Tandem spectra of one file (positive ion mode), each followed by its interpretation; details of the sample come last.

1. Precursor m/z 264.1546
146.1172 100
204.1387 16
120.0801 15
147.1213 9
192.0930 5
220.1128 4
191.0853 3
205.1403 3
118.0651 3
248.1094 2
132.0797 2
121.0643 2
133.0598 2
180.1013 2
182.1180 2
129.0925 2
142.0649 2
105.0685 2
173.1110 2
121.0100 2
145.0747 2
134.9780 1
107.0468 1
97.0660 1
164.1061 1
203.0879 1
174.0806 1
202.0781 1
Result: Ion C15H22NO3+, likely [M+H]+ of C15H21NO3; structure open. (p = 0.91). Elutes at 7.8 min.
Peak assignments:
  204.1387 C13H18NO+ (loss of C2H4O2)
  146.1172 C7H16NO2+

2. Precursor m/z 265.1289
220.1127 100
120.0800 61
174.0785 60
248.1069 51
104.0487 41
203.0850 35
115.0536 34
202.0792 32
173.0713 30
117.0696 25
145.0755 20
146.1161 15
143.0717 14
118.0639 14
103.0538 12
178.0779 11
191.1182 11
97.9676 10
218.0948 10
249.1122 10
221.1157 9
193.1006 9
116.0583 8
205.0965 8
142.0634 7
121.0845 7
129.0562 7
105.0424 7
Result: Ion C17H17N2O+, likely [M+H]+ of C17H16N2O; structure open. (p = 0.96). Elutes at 7.7 min.
Peak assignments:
  248.1069 C17H14NO+ (loss of NH3)
  220.1127 C16H14N+ (loss of CH3NO)
  218.0948 C16H12N+ (loss of CH5NO)
  203.0850 C16H11+ (loss of CH6N2O)
  193.1006 C15H13+ (loss of C2H4N2O)
  173.0713 C10H9N2O+ (loss of C7H8)
  145.0755 C9H9N2+
  142.0634 C10H8N+
  118.0639 C8H8N+
  117.0696 C9H9+
  115.0536 C9H7+
  105.0424 C6H5N2+
  104.0487 C7H6N+
  103.0538 C8H7+

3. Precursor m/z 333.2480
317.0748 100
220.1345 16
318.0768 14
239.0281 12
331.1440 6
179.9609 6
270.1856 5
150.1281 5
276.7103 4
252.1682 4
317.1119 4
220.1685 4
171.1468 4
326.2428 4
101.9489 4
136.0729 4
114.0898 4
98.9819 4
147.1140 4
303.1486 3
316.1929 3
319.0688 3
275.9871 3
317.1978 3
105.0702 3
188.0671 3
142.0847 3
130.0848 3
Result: Unassigned. Elutes at 8.5 min.

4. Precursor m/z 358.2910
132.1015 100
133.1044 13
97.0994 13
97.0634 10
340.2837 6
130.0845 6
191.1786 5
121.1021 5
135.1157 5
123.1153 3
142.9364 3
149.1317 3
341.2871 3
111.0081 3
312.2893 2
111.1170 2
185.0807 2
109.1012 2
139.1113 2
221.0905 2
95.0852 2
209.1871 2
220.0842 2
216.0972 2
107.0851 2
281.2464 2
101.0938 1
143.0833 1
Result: Ion formula C20H40NO4+; adduct and structure open. Class: Carboxylic acids and derivatives. (p = 1.00). Elutes at 10.9 min.
Peak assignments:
  340.2837 C20H38NO3+ (loss of H2O)
  191.1786 C14H23+
  135.1157 C10H15+
  132.1015 C6H14NO2+
  130.0845 C6H12NO2+
  121.1021 C9H13+
  97.0994 C7H13+
  97.0634 C6H9O+

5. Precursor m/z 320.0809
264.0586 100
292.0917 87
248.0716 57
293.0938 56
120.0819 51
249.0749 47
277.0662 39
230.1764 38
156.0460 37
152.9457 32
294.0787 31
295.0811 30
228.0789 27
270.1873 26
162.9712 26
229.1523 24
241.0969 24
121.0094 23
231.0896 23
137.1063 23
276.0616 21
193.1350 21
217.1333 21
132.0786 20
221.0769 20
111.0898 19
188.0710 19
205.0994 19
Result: The ion is best explained as C15H15FN3O2S+. Elutes at 7.6 min.
Peak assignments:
  292.0917 C14H15FN3OS+ (loss of CO)
  276.0616 C13H11FN3OS+ (loss of C2H4O)
  249.0749 C14H14FOS+ (loss of CHN3O)
  248.0716 C13H14NO2S+ (loss of C2HFN2)
  241.0969 C14H13N2O2+ (loss of CH2FNS)
  231.0896 C13H12FN2O+ (loss of C2H3NOS)
  221.0769 C13H14FS+ (loss of C2HN3O2)
  132.0786 C9H10N+
  111.0898 C6H11N2+

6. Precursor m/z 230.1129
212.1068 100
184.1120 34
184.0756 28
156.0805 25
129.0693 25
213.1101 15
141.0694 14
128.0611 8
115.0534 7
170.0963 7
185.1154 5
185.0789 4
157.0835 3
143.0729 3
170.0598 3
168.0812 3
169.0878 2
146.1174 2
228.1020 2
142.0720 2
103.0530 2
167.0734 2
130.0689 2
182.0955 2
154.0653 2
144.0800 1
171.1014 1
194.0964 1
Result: Ion C14H16NO2+, likely [M+H]+ of C14H15NO2; structure open. (p = 0.98). Elutes at 7.4 min.
Peak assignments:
  212.1068 C14H14NO+ (loss of H2O)
  184.1120 C13H14N+ (loss of CH2O2)
  184.0756 C12H10NO+ (loss of C2H6O)
  170.0963 C12H12N+ (loss of C2H4O2)
  156.0805 C11H10N+ (loss of C3H6O2)
  141.0694 C11H9+ (loss of C3H7NO2)
  129.0693 C10H9+
  115.0534 C9H7+

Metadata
Source: Photorhabdus or Xenorhabdus
Acquired on: impact
Preparation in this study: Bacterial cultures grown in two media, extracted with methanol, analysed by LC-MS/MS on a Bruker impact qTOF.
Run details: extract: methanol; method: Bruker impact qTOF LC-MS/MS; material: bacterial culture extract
Title: PhotoXeno Thai screen
Repository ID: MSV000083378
